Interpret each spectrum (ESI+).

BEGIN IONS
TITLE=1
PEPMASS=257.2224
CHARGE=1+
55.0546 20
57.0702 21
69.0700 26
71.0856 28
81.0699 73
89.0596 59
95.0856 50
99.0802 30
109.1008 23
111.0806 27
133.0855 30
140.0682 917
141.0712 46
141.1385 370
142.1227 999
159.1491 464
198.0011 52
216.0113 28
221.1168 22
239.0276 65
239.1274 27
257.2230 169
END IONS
Likely formula C14H28N2O2 ([M+H]+, ion C14H29N2O2+). Confidence 0.97. Retention time: 279 s.
Structure candidates for C14H28N2O2 [M+H]+, most likely first: N-[2-(hexanoylamino)ethyl]hexanamide, CCCCCC(=O)NCCNC(=O)CCCCC: 0.48 | other: 0.52
Peaks: 257.2230 C14H29N2O2+ precursor | 159.1491 C8H19N2O+ | 142.1227 C8H16NO+ | 141.1385 C8H17N2+ | 95.0856 C7H11+ | 81.0699 C6H9+

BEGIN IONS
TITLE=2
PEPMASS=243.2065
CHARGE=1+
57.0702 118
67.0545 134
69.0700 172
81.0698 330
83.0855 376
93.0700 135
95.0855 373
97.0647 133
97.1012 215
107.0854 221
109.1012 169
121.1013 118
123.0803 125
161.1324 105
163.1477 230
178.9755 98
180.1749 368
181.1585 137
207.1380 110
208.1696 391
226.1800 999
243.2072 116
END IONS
Likely formula C13H26N2O2 ([M+H]+, ion C13H27N2O2+). Class: Fatty Acyls. Confidence 0.84. Retention time: 281 s.
Structure candidates for C13H26N2O2 [M+H]+, most likely first: tridecanediamide, NC(=O)CCCCCCCCCCCC(N)=O: 0.37 | other: 0.63
Peaks: 243.2072 C13H27N2O2+ precursor | 226.1800 C13H24NO2+ | 208.1696 C13H22NO+ | 181.1585 C12H21O+ | 180.1749 C12H22N+ | 163.1477 C12H19+ | 161.1324 C12H17+ | 123.0803 C8H11O+ | 121.1013 C9H13+ | 109.1012 C8H13+ | 107.0854 C8H11+ | 97.1012 C7H13+ | 97.0647 C6H9O+ | 95.0855 C7H11+ | 93.0700 C7H9+ | 83.0855 C6H11+ | 81.0698 C6H9+ | 69.0700 C5H9+ | 67.0545 C5H7+ | 57.0702 C4H9+

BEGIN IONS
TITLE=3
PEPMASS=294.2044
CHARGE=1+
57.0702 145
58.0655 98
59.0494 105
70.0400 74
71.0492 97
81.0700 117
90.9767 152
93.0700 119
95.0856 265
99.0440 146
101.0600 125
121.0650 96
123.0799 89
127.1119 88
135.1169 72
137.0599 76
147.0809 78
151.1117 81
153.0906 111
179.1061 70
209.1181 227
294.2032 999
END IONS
Composition C15H29NNaO3+; not identified further. Another ion of the same compound would help confirm this. Confidence 0.95. Retention time: 314 s.
Peaks: 294.2032 C15H29NNaO3+ precursor | 153.0906 C9H13O2+ | 151.1117 C10H15O+ | 147.0809 C10H11O+ | 137.0599 C8H9O2+ | 135.1169 C10H15+ | 127.1119 C8H15O+ | 123.0799 C8H11O+ | 121.0650 C8H9O+ | 101.0600 C5H9O2+ | 99.0440 C5H7O2+ | 95.0856 C7H11+ | 93.0700 C7H9+ | 81.0700 C6H9+ | 71.0492 C4H7O+ | 59.0494 C3H7O+ | 58.0655 C3H8N+ | 57.0702 C4H9+

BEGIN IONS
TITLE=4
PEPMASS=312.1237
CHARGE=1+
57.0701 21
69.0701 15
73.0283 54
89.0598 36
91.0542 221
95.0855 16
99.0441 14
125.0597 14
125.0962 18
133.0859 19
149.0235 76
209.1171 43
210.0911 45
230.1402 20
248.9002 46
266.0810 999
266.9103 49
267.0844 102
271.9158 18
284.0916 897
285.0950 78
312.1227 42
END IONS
Likely formula C18H17NO4 ([M+H]+, ion C18H18NO4+). Confidence 0.94. Retention time: 337 s.
Peaks: 312.1227 C18H18NO4+ precursor | 284.0916 C16H14NO4+ | 266.0810 C16H12NO3+ | 210.0911 C14H12NO+ | 149.0235 C8H5O3+ | 91.0542 C7H7+ | 73.0283 C3H5O2+

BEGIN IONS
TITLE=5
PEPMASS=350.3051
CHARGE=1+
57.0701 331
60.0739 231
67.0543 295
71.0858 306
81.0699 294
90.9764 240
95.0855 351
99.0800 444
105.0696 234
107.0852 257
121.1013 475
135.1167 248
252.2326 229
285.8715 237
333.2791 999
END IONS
Composition C22H40NO2+; not identified further. Confidence 1.00. Retention time: 376 s.
Peaks: 333.2791 C22H37O2+ | 252.2326 C16H30NO+ | 135.1167 C10H15+ | 121.1013 C9H13+ | 107.0852 C8H11+ | 105.0696 C8H9+ | 99.0800 C6H11O+ | 95.0855 C7H11+ | 81.0699 C6H9+ | 71.0858 C5H11+ | 67.0543 C5H7+ | 57.0701 C4H9+

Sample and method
Mass spectrometer: Q Exactive
Method: C18 positive ESI Q Exactive Plus
Run type: blank
Data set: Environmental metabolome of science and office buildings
